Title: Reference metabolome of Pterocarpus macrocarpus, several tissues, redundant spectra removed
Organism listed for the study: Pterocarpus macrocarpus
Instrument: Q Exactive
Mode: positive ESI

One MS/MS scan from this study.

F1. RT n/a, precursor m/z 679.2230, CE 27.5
DOMINANT [over 20%] at m/z 367.1177 [C21H19O6+].
INTERMEDIATE [5 to 20%] at m/z 313.0707 [C17H13O6+] 352.0941 337.0706 298.0475.
MINOR [up to 5%] at m/z 100.1125 325.0706 309.0755 349.1072 69.0343 97.0290 368.1210 85.0291.
Result: C32H39O16+; most likely C32H38O16 as [M+H]+. No structure assigned. Estimated probability 0.91.
